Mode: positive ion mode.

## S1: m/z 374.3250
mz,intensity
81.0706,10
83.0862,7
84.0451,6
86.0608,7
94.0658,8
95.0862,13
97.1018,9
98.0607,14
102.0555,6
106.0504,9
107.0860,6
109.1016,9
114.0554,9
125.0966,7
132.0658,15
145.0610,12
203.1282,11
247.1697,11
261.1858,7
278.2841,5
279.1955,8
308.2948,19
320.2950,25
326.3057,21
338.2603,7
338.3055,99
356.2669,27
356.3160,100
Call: Ion C21H44NO4+, likely [M+H]+ of C21H43NO4; structure open. RT 8.9 min.
Assigned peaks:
  81.0706 C6H9+
  83.0862 C6H11+
  84.0451 C4H6NO+
  86.0608 C4H8NO+
  94.0658 C6H8N+
  95.0862 C7H11+
  97.1018 C7H13+
  98.0607 C5H8NO+
  102.0555 C4H8NO2+
  106.0504 C3H8NO3+
  107.0860 C8H11+
  109.1016 C8H13+
  114.0554 C5H8NO2+
  125.0966 C8H13O+
  132.0658 C5H10NO3+
  203.1282 C10H19O4+
  278.2841 C19H36N+ loss of C2H8O4
  308.2948 C20H38NO+ loss of CH6O3
  320.2950 C21H38NO+ loss of 3 H2O
  326.3057 C20H40NO2+ loss of CH4O2
  338.3055 C21H40NO2+ loss of 2 H2O
  356.3160 C21H42NO3+ loss of H2O

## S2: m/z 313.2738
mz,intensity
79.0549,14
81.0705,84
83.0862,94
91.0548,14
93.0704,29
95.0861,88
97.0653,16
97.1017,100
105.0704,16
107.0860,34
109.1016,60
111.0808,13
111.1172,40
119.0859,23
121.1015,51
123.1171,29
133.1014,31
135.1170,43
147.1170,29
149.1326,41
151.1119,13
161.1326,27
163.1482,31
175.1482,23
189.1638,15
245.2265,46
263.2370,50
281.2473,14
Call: The ion is C19H37O3+. RT 9.0 min.
Assigned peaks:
  79.0549 C6H7+
  81.0705 C6H9+
  83.0862 C6H11+
  91.0548 C7H7+
  93.0704 C7H9+
  95.0861 C7H11+
  97.0653 C6H9O+
  97.1017 C7H13+
  105.0704 C8H9+
  107.0860 C8H11+
  109.1016 C8H13+
  111.0808 C7H11O+
  111.1172 C8H15+
  119.0859 C9H11+
  121.1015 C9H13+
  123.1171 C9H15+
  133.1014 C10H13+
  135.1170 C10H15+
  147.1170 C11H15+
  149.1326 C11H17+
  151.1119 C10H15O+
  161.1326 C12H17+
  163.1482 C12H19+
  245.2265 C18H29+ loss of CH8O3
  263.2370 C18H31O+ loss of CH6O2
  281.2473 C18H33O2+ loss of CH4O

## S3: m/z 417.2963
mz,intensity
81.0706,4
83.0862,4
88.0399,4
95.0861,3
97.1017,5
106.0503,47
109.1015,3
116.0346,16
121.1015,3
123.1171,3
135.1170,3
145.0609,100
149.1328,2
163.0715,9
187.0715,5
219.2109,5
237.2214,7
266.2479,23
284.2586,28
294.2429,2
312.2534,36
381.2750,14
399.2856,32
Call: Ion C21H41N2O6+, likely [M+H]+ of C21H40N2O6; structure open. Class: Carboxylic acids and derivatives. RT 9.0 min.
Structure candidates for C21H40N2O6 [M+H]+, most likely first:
  CCCCCCCCCCCCCC(O)CC(=O)NCC(=O)NC(CO)C(=O)O (in silico), p=0.15
  CC(C)CCCCCCCCCCC(O)CC(=O)NCC(=O)NC(CO)C(=O)O (in silico), p=0.06
  none of these, p=0.79
Assigned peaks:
  83.0862 C6H11+
  97.1017 C7H13+
  106.0503 C3H8NO3+
  116.0346 C4H6NO3+
  145.0609 C5H9N2O3+
  163.0715 C5H11N2O4+
  187.0715 C7H11N2O4+
  219.2109 C16H27+
  237.2214 C16H29O+
  266.2479 C17H32NO+
  284.2586 C17H34NO2+
  312.2534 C18H34NO3+
  381.2750 C21H37N2O4+ loss of 2 H2O
  399.2856 C21H39N2O5+ loss of H2O

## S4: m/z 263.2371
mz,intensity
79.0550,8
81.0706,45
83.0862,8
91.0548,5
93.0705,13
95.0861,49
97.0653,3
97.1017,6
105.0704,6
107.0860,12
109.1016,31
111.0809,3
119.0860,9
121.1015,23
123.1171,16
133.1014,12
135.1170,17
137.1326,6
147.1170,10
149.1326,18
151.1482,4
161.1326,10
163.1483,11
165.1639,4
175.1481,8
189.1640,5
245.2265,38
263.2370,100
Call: The ion is C18H31O+. Class: Fatty Acyls. May be an in-source fragment of S2. RT 9.0 min.
Assigned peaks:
  79.0550 C6H7+
  81.0706 C6H9+
  83.0862 C6H11+
  91.0548 C7H7+
  93.0705 C7H9+
  95.0861 C7H11+
  97.0653 C6H9O+
  97.1017 C7H13+
  105.0704 C8H9+
  107.0860 C8H11+
  109.1016 C8H13+
  111.0809 C7H11O+
  119.0860 C9H11+
  121.1015 C9H13+
  123.1171 C9H15+
  133.1014 C10H13+
  135.1170 C10H15+
  137.1326 C10H17+
  147.1170 C11H15+
  149.1326 C11H17+
  151.1482 C11H19+
  161.1326 C12H17+
  163.1483 C12H19+
  165.1639 C12H21+ loss of C6H10O
  175.1481 C13H19+ loss of C5H12O
  189.1640 C14H21+ loss of C4H10O
  245.2265 C18H29+ loss of H2O
  263.2370 C18H31O+ precursor

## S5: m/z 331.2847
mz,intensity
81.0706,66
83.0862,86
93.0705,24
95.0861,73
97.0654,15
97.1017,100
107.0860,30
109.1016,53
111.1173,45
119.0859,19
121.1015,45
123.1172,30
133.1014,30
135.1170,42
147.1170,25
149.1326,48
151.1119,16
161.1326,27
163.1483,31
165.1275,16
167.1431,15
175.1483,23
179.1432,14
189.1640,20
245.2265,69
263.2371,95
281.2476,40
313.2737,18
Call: Ion C19H39O4+, likely [M+H]+ of C19H38O4; structure open. Class: Fatty Acyls. RT 9.0 min.
Structure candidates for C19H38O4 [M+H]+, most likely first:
  methyl 10,18-dihydroxyoctadecanoate, COC(=O)CCCCCCCCC(O)CCCCCCCCO, p=0.17
  methyl 9,18-dihydroxyoctadecanoate, COC(=O)CCCCCCCC(O)CCCCCCCCCO, p=0.16
  methyl 9,10-dihydroxyoctadecanoate, CCCCCCCCC(O)C(O)CCCCCCCC(=O)OC, p=0.06
  none of these, p=0.61
Assigned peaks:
  81.0706 C6H9+
  83.0862 C6H11+
  93.0705 C7H9+
  95.0861 C7H11+
  97.0654 C6H9O+
  97.1017 C7H13+
  107.0860 C8H11+
  109.1016 C8H13+
  111.1173 C8H15+
  119.0859 C9H11+
  121.1015 C9H13+
  123.1172 C9H15+
  133.1014 C10H13+
  135.1170 C10H15+
  147.1170 C11H15+
  149.1326 C11H17+
  151.1119 C10H15O+
  161.1326 C12H17+
  163.1483 C12H19+
  165.1275 C11H17O+
  167.1431 C11H19O+
  175.1483 C13H19+
  179.1432 C12H19O+
  245.2265 C18H29+ loss of CH10O4
  263.2371 C18H31O+ loss of CH8O3
  281.2476 C18H33O2+ loss of CH6O2
  313.2737 C19H37O3+ loss of H2O

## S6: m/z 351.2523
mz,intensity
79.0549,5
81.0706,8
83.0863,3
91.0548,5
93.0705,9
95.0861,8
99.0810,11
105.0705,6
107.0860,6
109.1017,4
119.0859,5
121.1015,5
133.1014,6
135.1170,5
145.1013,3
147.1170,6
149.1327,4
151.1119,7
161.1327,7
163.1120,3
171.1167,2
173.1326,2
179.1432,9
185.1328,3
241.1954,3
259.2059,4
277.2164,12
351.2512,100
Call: No annotation. RT 9.0 min.

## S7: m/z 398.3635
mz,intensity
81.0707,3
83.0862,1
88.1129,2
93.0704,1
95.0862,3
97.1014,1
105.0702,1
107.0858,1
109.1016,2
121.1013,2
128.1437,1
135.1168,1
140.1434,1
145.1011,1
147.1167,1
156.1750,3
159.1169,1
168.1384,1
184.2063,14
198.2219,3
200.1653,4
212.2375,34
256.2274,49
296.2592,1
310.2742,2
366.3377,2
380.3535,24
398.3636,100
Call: Ion C24H48NO3+, likely [M+H]+ of C24H47NO3; structure open. RT 9.0 min.
Assigned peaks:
  81.0707 C6H9+
  88.1129 C5H14N+
  95.0862 C7H11+
  109.1016 C8H13+
  156.1750 C10H22N+
  184.2063 C12H26N+
  198.2219 C13H28N+
  200.1653 C11H22NO2+
  212.2375 C14H30N+
  256.2274 C15H30NO2+
  310.2742 C19H36NO2+ loss of C5H12O
  380.3535 C24H46NO2+ loss of H2O
  398.3636 C24H48NO3+ precursor

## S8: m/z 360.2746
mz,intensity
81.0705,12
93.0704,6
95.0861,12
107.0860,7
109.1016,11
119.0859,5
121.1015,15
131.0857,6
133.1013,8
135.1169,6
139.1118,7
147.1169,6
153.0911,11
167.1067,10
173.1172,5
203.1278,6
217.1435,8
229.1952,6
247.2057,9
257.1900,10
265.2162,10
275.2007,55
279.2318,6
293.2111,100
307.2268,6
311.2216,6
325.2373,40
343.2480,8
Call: The ion is C19H38NO5+. RT 9.0 min.
Assigned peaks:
  81.0705 C6H9+
  93.0704 C7H9+
  95.0861 C7H11+
  107.0860 C8H11+
  109.1016 C8H13+
  119.0859 C9H11+
  121.1015 C9H13+
  131.0857 C10H11+
  133.1013 C10H13+
  135.1169 C10H15+
  139.1118 C9H15O+
  147.1169 C11H15+
  153.0911 C9H13O2+
  167.1067 C10H15O2+
  173.1172 C9H17O3+
  203.1278 C10H19O4+
  217.1435 C11H21O4+
  229.1952 C17H25+
  247.2057 C17H27O+
  257.1900 C18H25O+
  265.2162 C17H29O2+ loss of C2H9NO3
  275.2007 C18H27O2+ loss of CH11NO3
  279.2318 C18H31O2+ loss of CH7NO3
  293.2111 C18H29O3+ loss of CH9NO2
  307.2268 C19H31O3+ loss of 2 H2O + NH3
  311.2216 C18H31O4+ loss of CH7NO
  325.2373 C19H33O4+ loss of H2O + NH3
  343.2480 C19H35O5+ loss of NH3

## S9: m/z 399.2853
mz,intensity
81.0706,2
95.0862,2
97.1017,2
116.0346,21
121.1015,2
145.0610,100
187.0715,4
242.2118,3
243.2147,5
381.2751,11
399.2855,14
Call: The ion is C21H39N2O5+. Class: Carboxylic acids and derivatives. RT 9.1 min.
Assigned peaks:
  116.0346 C4H6NO3+
  145.0610 C5H9N2O3+
  381.2751 C21H37N2O4+ loss of H2O
  399.2855 C21H39N2O5+ precursor

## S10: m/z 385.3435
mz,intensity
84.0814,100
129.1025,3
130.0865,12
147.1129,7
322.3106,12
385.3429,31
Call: Ion C22H45N2O3+, likely [M+H]+ of C22H44N2O3; structure open. Class: Carboxylic acids and derivatives. RT 9.1 min.
Structure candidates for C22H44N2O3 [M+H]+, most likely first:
  2-amino-6-(hexadecanoylamino)hexanoic acid, CCCCCCCCCCCCCCCC(=O)NCCCCC(N)C(=O)O, p=0.18
  Lys-C16:0, CCCCCCCCCCCCCCCC(=O)NC(CCCCN)C(=O)O, p=0.12
  none of these, p=0.70
Assigned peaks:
  84.0814 C5H10N+
  130.0865 C6H12NO2+
  147.1129 C6H15N2O2+
  322.3106 C21H40NO+ loss of CH5NO2
  385.3429 C22H45N2O3+ precursor

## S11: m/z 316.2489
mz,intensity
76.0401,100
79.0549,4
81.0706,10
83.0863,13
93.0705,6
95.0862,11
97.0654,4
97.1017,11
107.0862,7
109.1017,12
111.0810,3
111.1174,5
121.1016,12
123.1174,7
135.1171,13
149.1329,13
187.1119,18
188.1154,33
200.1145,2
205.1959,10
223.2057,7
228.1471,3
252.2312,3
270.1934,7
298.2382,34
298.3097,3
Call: The ion is C17H34NO4+. Class: Carboxylic acids and derivatives. RT 9.1 min.
Assigned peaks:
  76.0401 C2H6NO2+
  79.0549 C6H7+
  81.0706 C6H9+
  83.0863 C6H11+
  93.0705 C7H9+
  95.0862 C7H11+
  97.1017 C7H13+
  107.0862 C8H11+
  109.1017 C8H13+
  111.1174 C8H15+
  121.1016 C9H13+
  123.1174 C9H15+
  135.1171 C10H15+
  149.1329 C11H17+
  205.1959 C15H25+
  223.2057 C15H27O+ loss of C2H7NO3
  298.2382 C17H32NO3+ loss of H2O

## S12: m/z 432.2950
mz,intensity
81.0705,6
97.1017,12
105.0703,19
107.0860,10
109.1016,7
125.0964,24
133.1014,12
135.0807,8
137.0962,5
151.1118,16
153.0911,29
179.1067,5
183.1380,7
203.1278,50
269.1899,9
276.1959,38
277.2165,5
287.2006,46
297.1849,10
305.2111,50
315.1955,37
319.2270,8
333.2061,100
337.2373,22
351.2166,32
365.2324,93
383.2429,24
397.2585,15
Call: Ion C22H42NO7+, likely [M+NH4]+ of C22H38O7; structure open. RT 9.1 min.
Assigned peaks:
  81.0705 C6H9+
  97.1017 C7H13+
  105.0703 C8H9+
  107.0860 C8H11+
  109.1016 C8H13+
  125.0964 C8H13O+
  133.1014 C10H13+
  135.0807 C9H11O+
  137.0962 C9H13O+
  151.1118 C10H15O+
  153.0911 C9H13O2+
  179.1067 C11H15O2+
  183.1380 C11H19O2+
  203.1278 C10H19O4+
  269.1899 C19H25O+
  287.2006 C19H27O2+
  305.2111 C19H29O3+
  315.1955 C20H27O3+
  319.2270 C20H31O3+
  333.2061 C20H29O4+ loss of C2H13NO3
  337.2373 C20H33O4+ loss of C2H9NO3
  351.2166 C20H31O5+ loss of C2H11NO2
  365.2324 C21H33O5+ loss of CH9NO2
  383.2429 C21H35O6+ loss of CH7NO
  397.2585 C22H37O6+ loss of H2O + NH3

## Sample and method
Organism or sample type: Mus musculus
Acquired on: Q Exactive
Preparation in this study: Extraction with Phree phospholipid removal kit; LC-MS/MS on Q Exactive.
Study design: Non-targeted metabolomics of mouse fecal and plasma samples from a prebiotic (inulin) feeding study.
Sample metadata: treatment: inulin prebiotic; extract: Phree phospholipid removal kit; material: feces
Title: Plasma and Fecal Samples
MassIVE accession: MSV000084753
